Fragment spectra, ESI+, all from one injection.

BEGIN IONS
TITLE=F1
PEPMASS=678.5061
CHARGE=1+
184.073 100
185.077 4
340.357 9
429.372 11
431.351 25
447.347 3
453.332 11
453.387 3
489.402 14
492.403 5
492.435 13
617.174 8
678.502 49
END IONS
Fragments are those of a phosphatidylcholine. Mass fits PC 28:0, C36H72NO8P, as [M+H]+. Elutes at 5.5 min.
Assigned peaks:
  678.502 C36H73NO8P+ (precursor)
  492.435 C35H56O+•
  453.332 C23H50O6P+
  340.357 C22H46NO+
  184.073 C5H15NO4P+

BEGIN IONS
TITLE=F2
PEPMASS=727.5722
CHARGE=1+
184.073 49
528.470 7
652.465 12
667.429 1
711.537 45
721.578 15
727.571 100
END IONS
Level 3: SM 36:3;O2 | C41H79N2O6P | [M+H]+. Elutes at 5.6 min.
Assigned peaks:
  727.571 C41H80N2O6P+ (precursor)
  528.470 C39H60+•
  184.073 C5H15NO4P+

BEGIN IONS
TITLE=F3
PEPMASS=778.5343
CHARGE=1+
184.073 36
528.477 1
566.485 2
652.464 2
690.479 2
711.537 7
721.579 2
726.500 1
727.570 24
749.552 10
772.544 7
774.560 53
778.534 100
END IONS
PC 36:6, C44H76NO8P, [M+H]+; phosphatidylcholine by its class-specific fragments. Elutes at 5.7 min.
Assigned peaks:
  778.534 C44H77NO8P+ (precursor)
  184.073 C5H15NO4P+

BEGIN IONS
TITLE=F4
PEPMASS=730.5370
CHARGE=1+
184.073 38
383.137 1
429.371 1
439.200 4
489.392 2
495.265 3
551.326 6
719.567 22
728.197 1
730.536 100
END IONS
Lipid: PC 32:2 (C40H76NO8P, [M+H]+). Sum composition; the individual chains are not resolved. Elutes at 5.7 min.
Assigned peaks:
  730.536 C40H77NO8P+ (precursor)
  489.392 C31H53O4+
  184.073 C5H15NO4P+

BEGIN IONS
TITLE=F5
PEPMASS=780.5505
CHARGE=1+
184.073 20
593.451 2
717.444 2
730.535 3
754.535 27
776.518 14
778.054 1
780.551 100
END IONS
Lipid: PC 36:5 (C44H78NO8P, [M+H]+). Sum composition; the individual chains are not resolved. Elutes at 5.7 min.
Assigned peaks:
  780.551 C44H79NO8P+ (precursor)
  754.535 C42H77NO8P+
  730.535 C40H77NO8P+
  593.451 C32H66O7P+
  184.073 C5H15NO4P+

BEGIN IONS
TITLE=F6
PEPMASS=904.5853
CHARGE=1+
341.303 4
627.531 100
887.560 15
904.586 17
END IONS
Ion C47H87NO13P+, likely [M+NH4]+ of C47H83O13P; structure open. (p = 0.99). Elutes at 5.8 min.
Assigned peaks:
  904.586 C47H87NO13P+ (precursor)
  887.560 C47H84O13P+
  627.531 C41H71O4+
  341.303 C21H41O3+

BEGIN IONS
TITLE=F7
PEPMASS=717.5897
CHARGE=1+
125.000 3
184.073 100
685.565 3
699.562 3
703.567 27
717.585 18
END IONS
Level 3: SM 35:1;O2 | C40H81N2O6P | [M+H]+. Elutes at 5.9 min.
Assigned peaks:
  717.585 C40H82N2O6P+ (precursor)
  184.073 C5H15NO4P+

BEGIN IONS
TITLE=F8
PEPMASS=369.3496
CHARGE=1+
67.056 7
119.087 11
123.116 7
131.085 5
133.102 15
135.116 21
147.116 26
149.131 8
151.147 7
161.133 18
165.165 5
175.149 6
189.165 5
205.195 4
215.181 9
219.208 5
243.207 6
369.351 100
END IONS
Ion formula C27H45+; adduct and structure open. (p = 1.00). Elutes at 6.0 min.
Assigned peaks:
  369.351 C27H45+ (precursor)
  215.181 C16H23+
  205.195 C15H25+
  189.165 C14H21+
  161.133 C12H17+
  151.147 C11H19+
  147.116 C11H15+
  135.116 C10H15+
  133.102 C10H13+
  131.085 C10H11+
  123.116 C9H15+

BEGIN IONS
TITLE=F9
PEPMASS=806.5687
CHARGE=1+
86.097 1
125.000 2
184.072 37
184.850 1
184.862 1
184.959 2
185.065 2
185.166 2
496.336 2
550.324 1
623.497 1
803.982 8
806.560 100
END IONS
Lipid: PC 38:6 (C46H80NO8P, [M+H]+). Elutes at 6.2 min.
Assigned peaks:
  806.560 C46H81NO8P+ (precursor)
  496.336 C24H51NO7P+
  184.072 C5H15NO4P+
  125.000 C2H6O4P+

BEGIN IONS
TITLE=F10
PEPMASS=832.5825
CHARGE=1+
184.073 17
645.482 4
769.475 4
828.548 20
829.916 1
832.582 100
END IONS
Lipid: PC 40:7 (C48H82NO8P, [M+H]+). Elutes at 6.3 min.
Assigned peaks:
  832.582 C48H83NO8P+ (precursor)
  645.482 C36H70O7P+
  184.073 C5H15NO4P+

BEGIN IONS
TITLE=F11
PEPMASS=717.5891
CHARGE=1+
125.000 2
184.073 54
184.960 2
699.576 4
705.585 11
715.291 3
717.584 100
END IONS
Level 3: SM 35:1;O2 | C40H81N2O6P | [M+H]+. Elutes at 6.3 min.
Assigned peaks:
  717.584 C40H82N2O6P+ (precursor)
  699.576 C40H80N2O5P+
  184.073 C5H15NO4P+

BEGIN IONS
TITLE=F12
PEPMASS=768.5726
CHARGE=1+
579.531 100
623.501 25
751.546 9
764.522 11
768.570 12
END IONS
Lipid: PG 34:0 (C40H79O10P, [M+NH4]+). Elutes at 6.3 min.
Assigned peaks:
  768.570 C40H83NO10P+ (precursor)
  751.546 C40H80O10P+
  623.501 C34H72O7P+
  579.531 C37H71O4+

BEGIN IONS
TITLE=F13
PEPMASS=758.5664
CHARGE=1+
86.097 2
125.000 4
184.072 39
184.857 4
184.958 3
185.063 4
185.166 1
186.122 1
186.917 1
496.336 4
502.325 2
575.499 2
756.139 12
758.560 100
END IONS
Fragments are those of a phosphatidylcholine. Mass fits PC 34:2, C42H80NO8P, as [M+H]+. Elutes at 6.4 min.
Assigned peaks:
  758.560 C42H81NO8P+ (precursor)
  575.499 C37H67O4+
  502.325 C26H49NO6P+
  496.336 C24H51NO7P+
  184.072 C5H15NO4P+
  125.000 C2H6O4P+

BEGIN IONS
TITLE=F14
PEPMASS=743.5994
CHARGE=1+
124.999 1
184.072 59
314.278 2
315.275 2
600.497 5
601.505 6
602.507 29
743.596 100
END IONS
sphingomyelin; SM 37:2;O2; C42H83N2O6P; [M+H]+. Elutes at 6.4 min.
Assigned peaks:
  601.505 C34H70N2O4P+
  184.072 C5H15NO4P+

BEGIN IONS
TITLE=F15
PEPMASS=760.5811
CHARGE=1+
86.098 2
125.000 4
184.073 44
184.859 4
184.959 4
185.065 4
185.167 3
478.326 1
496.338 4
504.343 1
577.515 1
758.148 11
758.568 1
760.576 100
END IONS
Fragments are those of a phosphatidylcholine. Mass fits PC 34:1, C42H82NO8P, as [M+H]+. Elutes at 6.9 min.
Assigned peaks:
  760.576 C42H83NO8P+ (precursor)
  496.338 C24H51NO7P+
  184.073 C5H15NO4P+
  125.000 C2H6O4P+

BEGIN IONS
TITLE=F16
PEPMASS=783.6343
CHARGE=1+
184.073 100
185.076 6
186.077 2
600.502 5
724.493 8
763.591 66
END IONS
Fragments are those of a sphingomyelin. Mass fits SM 40:3;O2, C45H87N2O6P, as [M+H]+. Elutes at 6.9 min.
Assigned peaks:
  184.073 C5H15NO4P+

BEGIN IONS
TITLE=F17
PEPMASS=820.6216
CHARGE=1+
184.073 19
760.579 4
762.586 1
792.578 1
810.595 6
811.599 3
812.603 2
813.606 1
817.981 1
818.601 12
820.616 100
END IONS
[M+H]+ of PC O-40:6, C48H86NO7P (rule-based lipid annotation). Elutes at 7.0 min.
Assigned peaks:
  820.616 C48H87NO7P+ (precursor)
  760.579 C46H81O6P+•
  184.073 C5H15NO4P+

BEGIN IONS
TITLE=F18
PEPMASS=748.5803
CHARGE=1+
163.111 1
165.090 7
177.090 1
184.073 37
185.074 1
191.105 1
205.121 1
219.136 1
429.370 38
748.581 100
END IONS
PC 33:0, C41H82NO8P, [M+H]+; phosphatidylcholine by its class-specific fragments. Only the total of carbons and double bonds is known. Elutes at 7.0 min.
Assigned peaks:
  748.581 C41H83NO8P+ (precursor)
  184.073 C5H15NO4P+
  165.090 C10H13O2+

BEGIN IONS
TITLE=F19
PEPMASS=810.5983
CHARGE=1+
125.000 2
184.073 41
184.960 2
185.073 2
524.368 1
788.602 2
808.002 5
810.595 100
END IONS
Fragments are those of a phosphatidylcholine. Mass fits PC 38:4, C46H84NO8P, as [M+H]+. Elutes at 7.1 min.
Assigned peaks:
  810.595 C46H85NO8P+ (precursor)
  184.073 C5H15NO4P+

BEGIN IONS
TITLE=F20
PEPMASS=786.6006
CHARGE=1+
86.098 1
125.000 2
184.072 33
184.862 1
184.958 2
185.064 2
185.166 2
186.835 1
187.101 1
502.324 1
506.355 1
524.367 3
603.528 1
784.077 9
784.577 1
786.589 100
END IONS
phosphatidylcholine; PC 36:2; C44H84NO8P; [M+H]+. Elutes at 7.1 min.
Assigned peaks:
  524.367 C26H55NO7P+
  184.072 C5H15NO4P+
  125.000 C2H6O4P+

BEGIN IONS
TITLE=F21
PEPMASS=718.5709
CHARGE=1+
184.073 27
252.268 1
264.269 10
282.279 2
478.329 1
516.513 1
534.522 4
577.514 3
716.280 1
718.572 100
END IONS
Lipid: PC O-32:1 (C40H80NO7P, [M+H]+). Elutes at 7.2 min.
Assigned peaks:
  718.572 C40H81NO7P+ (precursor)
  577.514 C37H69O4+
  534.522 C35H68NO2+
  282.279 C18H36NO+
  264.269 C18H34N+
  252.268 C17H34N+
  184.073 C5H15NO4P+

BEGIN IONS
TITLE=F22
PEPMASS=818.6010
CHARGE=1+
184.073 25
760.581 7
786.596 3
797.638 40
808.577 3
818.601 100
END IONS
[M+H]+ of PC O-40:7, C48H84NO7P (rule-based lipid annotation). Elutes at 7.2 min.
Assigned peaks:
  818.601 C48H85NO7P+ (precursor)
  184.073 C5H15NO4P+

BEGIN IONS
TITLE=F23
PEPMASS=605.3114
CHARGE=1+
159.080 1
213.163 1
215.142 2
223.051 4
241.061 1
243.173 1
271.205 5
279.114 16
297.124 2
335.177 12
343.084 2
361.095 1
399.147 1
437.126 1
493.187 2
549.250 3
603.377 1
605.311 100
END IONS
[M+H]+ of Bis (2,4-di-tert-butylphenyl) pentaerythritol diphosphite (C33H50O6P2); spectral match. CC(C)(C)c1ccc(OP2OCC3(CO2)COP(Oc2ccc(C(C)(C)C)cc2C(C)(C)C)OC3)c(C(C)(C)C)c1. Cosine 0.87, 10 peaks. Elutes at 7.3 min.
Assigned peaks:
  605.311 C33H51O6P2+ (precursor)
  335.177 C19H28O3P+
  279.114 C15H20O3P+
  271.205 C19H27O+
  243.173 C17H23O+
  223.051 C11H12O3P+
  215.142 C15H19O+
  213.163 C16H21+
  159.080 C11H11O+

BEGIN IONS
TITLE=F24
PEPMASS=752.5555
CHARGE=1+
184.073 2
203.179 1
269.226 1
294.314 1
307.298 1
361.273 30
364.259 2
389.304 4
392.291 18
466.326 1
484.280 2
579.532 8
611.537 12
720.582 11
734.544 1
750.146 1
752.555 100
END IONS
Ion formula C43H79NO7P+; adduct and structure open. (p = 0.99). Elutes at 7.3 min.
Assigned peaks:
  752.555 C43H79NO7P+ (precursor)
  734.544 C43H77NO6P+
  611.537 C41H71O3+
  579.532 C37H71O4+
  484.280 C25H43NO6P+
  389.304 C25H41O3+
  364.259 C18H39NO4P+
  361.273 C23H37O3+
  307.298 C21H39O+
  184.073 C5H15NO4P+

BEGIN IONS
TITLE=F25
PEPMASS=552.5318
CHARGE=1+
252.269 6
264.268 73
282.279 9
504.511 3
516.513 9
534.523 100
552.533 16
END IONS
Fragments are those of a ceramide. Mass fits Cer 18:1;O2/17:0, C35H69NO3, as [M+H]+. Double-bond positions are not determined. Elutes at 7.3 min.
Assigned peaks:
  552.533 C35H70NO3+ (precursor)
  534.523 C35H68NO2+
  516.513 C35H66NO+
  282.279 C18H36NO+
  264.268 C18H34N+
  252.269 C17H34N+

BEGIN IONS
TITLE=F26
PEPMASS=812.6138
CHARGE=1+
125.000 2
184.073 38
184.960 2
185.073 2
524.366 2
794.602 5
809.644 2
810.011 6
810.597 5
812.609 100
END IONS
Fragments are those of a phosphatidylcholine. Mass fits PC 38:3, C46H86NO8P, as [M+H]+. Elutes at 7.4 min.
Assigned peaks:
  812.609 C46H87NO8P+ (precursor)
  794.602 C46H85NO7P+
  184.073 C5H15NO4P+
  125.000 C2H6O4P+

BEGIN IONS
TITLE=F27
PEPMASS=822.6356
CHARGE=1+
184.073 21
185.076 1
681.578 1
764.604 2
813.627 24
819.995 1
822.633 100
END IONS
ether phosphatidylcholine; PC O-40:5; C48H88NO7P; [M+H]+. Elutes at 7.5 min.
Assigned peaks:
  822.633 C48H89NO7P+ (precursor)
  184.073 C5H15NO4P+

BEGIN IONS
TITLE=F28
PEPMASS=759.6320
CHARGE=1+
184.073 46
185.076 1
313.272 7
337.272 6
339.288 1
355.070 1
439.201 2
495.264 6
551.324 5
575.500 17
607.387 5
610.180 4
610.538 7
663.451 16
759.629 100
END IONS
sphingomyelin; SM 38:1;O2; C43H87N2O6P; [M+H]+. Elutes at 7.6 min.
Assigned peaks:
  759.629 C43H88N2O6P+ (precursor)
  337.272 C21H37O3+
  313.272 C19H37O3+
  184.073 C5H15NO4P+

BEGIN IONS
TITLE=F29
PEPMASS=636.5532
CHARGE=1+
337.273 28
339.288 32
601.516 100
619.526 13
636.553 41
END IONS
DG 18:1_18:2, C39H70O5, [M+NH4]+; diacylglycerol by its class-specific fragments. Chain lengths come from the fragments; sn-positions and double-bond positions are open. Elutes at 7.7 min.
Assigned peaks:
  636.553 C39H74NO5+ (precursor)
  619.526 C39H71O5+
  601.516 C39H69O4+
  339.288 C21H39O3+
  337.273 C21H37O3+

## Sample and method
Species: Homo sapiens
Material: plasma
Project: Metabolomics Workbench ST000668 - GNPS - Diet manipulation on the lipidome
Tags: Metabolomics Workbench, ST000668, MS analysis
